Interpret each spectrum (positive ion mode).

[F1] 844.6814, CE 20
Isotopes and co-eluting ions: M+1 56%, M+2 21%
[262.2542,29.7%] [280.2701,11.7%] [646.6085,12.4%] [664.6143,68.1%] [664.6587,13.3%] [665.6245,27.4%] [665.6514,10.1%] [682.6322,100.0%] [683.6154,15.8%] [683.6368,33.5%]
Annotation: C48H94NO10+; most likely C48H93NO10 as [M+H]+. No structure assigned. RT 329 s.
Annotated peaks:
- 683.6154 C42H83O6+
- 682.6322 C42H84NO5+
- 665.6245 C46H81O2+
- 664.6587 C43H86NO3+
- 664.6143 C46H80O2+•
- 646.6085 C46H78O+•
- 262.2542 C18H32N+

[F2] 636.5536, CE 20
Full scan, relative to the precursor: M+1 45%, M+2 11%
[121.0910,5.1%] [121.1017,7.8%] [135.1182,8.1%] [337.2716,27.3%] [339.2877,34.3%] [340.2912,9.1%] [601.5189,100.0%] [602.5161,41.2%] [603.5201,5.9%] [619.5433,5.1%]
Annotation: The ion is C39H74NO5+. RT 325 s.
Annotated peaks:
- 602.5161 C38H68NO4+ (CH6O lost)
- 601.5189 C39H69O4+ (H2O + NH3 lost)
- 339.2877 C21H39O3+
- 337.2716 C21H37O3+
- 121.1017 C9H13+

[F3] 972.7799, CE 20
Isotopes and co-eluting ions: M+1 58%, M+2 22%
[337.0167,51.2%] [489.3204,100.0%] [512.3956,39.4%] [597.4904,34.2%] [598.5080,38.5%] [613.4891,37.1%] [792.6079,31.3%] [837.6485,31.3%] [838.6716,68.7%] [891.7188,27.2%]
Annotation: Unknown. RT 333 s.

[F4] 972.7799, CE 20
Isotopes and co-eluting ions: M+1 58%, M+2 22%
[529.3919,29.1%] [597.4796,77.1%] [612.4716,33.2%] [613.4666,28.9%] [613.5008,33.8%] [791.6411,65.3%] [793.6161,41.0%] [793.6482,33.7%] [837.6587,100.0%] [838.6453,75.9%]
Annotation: Unassigned. RT 332 s.

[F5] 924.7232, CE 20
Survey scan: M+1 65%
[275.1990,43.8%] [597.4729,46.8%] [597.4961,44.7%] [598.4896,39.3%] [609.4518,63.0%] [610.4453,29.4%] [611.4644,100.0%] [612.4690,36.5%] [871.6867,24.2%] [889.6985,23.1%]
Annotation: The ion is C57H98NO8+. RT 328 s.
Annotated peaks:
- 871.6867 C57H91O6+ (2 H2O + NH3 lost)
- 611.4644 C39H63O5+
- 610.4453 C38H60NO5+
- 609.4518 C39H61O5+
- 597.4729 C35H65O7+
- 275.1990 C18H27O2+

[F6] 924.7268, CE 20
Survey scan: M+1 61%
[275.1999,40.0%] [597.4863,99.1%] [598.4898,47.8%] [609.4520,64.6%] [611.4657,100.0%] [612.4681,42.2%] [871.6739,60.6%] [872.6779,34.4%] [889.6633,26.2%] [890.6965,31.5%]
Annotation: The ion is C57H98NO8+. RT 331 s.
Annotated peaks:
- 890.6965 C57H94O7+•
- 872.6779 C56H90NO6+ (CH8O2 lost)
- 611.4657 C39H63O5+
- 609.4520 C39H61O5+
- 597.4863 C39H65O4+
- 275.1999 C18H27O2+

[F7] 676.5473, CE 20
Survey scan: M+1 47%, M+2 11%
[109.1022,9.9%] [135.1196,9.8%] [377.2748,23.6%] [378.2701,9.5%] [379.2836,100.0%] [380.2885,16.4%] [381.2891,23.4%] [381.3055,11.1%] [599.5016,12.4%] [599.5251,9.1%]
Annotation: The ion is C41H74NO6+. RT 328 s.
Annotated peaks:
- 599.5251 C36H71O6+ (C5H3N lost)
- 599.5016 C39H67O4+ (C2H7NO2 lost)
- 379.2836 C23H39O4+
- 109.1022 C8H13+

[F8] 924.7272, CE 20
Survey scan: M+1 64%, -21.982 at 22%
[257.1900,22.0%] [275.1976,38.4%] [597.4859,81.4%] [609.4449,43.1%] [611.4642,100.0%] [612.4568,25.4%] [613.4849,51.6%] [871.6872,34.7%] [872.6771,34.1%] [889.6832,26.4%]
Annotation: The ion is C57H98NO8+. RT 333 s.
Annotated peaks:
- 872.6771 C56H90NO6+ (CH8O2 lost)
- 871.6872 C53H93NO8+•
- 613.4849 C39H65O5+
- 612.4568 C35H64O8+•
- 611.4642 C39H63O5+
- 597.4859 C39H65O4+
- 257.1900 C18H25O+

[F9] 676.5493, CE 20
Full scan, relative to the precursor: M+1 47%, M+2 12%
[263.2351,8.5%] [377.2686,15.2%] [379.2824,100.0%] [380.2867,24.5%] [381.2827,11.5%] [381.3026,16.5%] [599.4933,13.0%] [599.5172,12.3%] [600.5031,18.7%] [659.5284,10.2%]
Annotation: Tentative composition C41H74NO6+. RT 327 s.
Annotated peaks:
- 659.5284 C41H71O6+ (NH3 lost)
- 599.4933 C38H65NO4+•
- 379.2824 C23H39O4+
- 377.2686 C23H37O4+

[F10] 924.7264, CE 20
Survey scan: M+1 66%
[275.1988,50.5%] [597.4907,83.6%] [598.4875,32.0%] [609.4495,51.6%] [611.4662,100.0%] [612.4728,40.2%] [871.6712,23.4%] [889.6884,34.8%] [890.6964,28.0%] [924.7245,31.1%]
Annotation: The ion is C57H98NO8+. RT 326 s.
Annotated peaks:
- 924.7245 C57H98NO8+ (precursor)
- 890.6964 C57H94O7+•
- 889.6884 C57H93O7+ (H2O + NH3 lost)
- 612.4728 C39H64O5+•
- 611.4662 C39H63O5+
- 609.4495 C39H61O5+
- 597.4907 C39H65O4+

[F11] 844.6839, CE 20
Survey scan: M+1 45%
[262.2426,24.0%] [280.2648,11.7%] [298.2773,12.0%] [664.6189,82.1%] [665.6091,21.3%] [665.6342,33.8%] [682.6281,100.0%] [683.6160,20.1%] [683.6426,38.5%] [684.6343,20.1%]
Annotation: C48H94NO10+; most likely C48H93NO10 as [M+H]+. No structure assigned. Likely class: Sphingolipids. RT 327 s.
Annotated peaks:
- 683.6160 C42H83O6+
- 682.6281 C46H82O3+•
- 665.6091 C42H81O5+
- 664.6189 C46H80O2+•
- 280.2648 C18H34NO+

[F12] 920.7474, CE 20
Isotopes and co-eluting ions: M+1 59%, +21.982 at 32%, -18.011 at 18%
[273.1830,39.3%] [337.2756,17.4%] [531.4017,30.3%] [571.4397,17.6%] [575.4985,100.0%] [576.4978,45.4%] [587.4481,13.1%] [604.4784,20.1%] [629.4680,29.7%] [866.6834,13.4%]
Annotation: Unknown. RT 329 s.

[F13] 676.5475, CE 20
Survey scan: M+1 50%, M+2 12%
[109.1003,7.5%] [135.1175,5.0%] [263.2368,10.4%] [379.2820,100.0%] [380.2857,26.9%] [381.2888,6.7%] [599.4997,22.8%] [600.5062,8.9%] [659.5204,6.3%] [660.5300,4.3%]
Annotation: Tentative composition C41H74NO6+. RT 324 s.
Annotated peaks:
- 659.5204 C41H71O6+ (NH3 lost)
- 599.4997 C39H67O4+ (C2H7NO2 lost)
- 379.2820 C23H39O4+
- 263.2368 C18H31O+
- 135.1175 C10H15+
- 109.1003 C8H13+

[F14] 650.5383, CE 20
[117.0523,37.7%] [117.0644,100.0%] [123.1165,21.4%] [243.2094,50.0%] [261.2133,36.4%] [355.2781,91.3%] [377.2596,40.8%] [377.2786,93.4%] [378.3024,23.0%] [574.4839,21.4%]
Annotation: No confident match or formula. RT 325 s.

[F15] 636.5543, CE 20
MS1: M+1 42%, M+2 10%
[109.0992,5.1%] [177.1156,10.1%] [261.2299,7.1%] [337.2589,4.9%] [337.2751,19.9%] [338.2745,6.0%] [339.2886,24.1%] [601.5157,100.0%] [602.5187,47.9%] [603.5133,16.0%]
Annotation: Head-group and chain ions give diacylglycerol: DG 18:1_18:2, C39H70O5, [M+NH4]+. RT 326 s.
Annotated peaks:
- 601.5157 C39H69O4+ (H2O + NH3 lost)
- 339.2886 C21H39O3+
- 337.2751 C21H37O3+
- 177.1156 C11H15NO+•

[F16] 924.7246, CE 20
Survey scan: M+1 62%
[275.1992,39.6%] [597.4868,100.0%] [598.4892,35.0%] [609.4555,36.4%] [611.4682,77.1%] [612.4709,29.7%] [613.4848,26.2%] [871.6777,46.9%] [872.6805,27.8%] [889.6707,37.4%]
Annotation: The ion is C57H98NO8+. RT 332 s.
Annotated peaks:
- 872.6805 C56H90NO6+ (CH8O2 lost)
- 871.6777 C57H91O6+ (2 H2O + NH3 lost)
- 613.4848 C39H65O5+
- 611.4682 C39H63O5+
- 597.4868 C39H65O4+
- 275.1992 C18H27O2+

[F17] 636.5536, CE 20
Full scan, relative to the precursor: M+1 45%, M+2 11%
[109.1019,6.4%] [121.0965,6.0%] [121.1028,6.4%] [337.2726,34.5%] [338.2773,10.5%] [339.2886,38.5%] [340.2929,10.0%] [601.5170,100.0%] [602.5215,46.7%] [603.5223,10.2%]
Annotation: [M+NH4]+ of DG 18:1_18:2, C39H70O5 (rule-based lipid annotation). Double-bond positions are not determined. RT 324 s.
Annotated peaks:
- 601.5170 C39H69O4+ (H2O + NH3 lost)
- 339.2886 C21H39O3+
- 337.2726 C21H37O3+
- 109.1019 C8H13+

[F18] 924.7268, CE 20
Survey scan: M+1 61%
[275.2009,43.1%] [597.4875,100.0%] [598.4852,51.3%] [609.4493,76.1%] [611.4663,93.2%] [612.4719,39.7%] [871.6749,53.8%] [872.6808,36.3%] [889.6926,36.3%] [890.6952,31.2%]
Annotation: The ion is C57H98NO8+. Likely class: Glycerolipids. RT 330 s.
Annotated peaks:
- 890.6952 C57H94O7+•
- 889.6926 C57H93O7+ (H2O + NH3 lost)
- 872.6808 C56H90NO6+ (CH8O2 lost)
- 611.4663 C39H63O5+
- 609.4493 C39H61O5+
- 598.4852 C38H64NO4+
- 597.4875 C39H65O4+
- 275.2009 C18H27O2+

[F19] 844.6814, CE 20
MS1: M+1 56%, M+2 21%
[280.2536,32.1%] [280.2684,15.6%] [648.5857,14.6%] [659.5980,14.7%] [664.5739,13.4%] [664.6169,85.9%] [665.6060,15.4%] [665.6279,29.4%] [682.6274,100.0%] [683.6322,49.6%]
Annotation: C48H94NO10+; most likely C48H93NO10 as [M+H]+. No structure assigned. RT 329 s.
Annotated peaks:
- 682.6274 C46H82O3+•
- 665.6060 C42H81O5+
- 664.6169 C46H80O2+•
- 664.5739 C37H78NO8+
- 648.5857 C45H76O2+•

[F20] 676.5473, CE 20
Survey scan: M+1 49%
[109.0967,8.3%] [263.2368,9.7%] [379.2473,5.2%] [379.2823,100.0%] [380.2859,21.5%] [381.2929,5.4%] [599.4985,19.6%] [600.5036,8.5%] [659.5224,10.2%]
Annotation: Tentative composition C41H74NO6+. RT 323 s.
Annotated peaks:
- 659.5224 C41H71O6+ (NH3 lost)
- 379.2823 C23H39O4+
- 379.2473 C22H35O5+
- 263.2368 C18H31O+

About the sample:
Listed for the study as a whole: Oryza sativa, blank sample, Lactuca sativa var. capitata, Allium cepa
MS platform: Waters Xevo G2 Q-Tof
Sample metadata: cultivar: TK780; organism: Glycine max; tissue: seed; biomaterial provider: National BioResource Project
Data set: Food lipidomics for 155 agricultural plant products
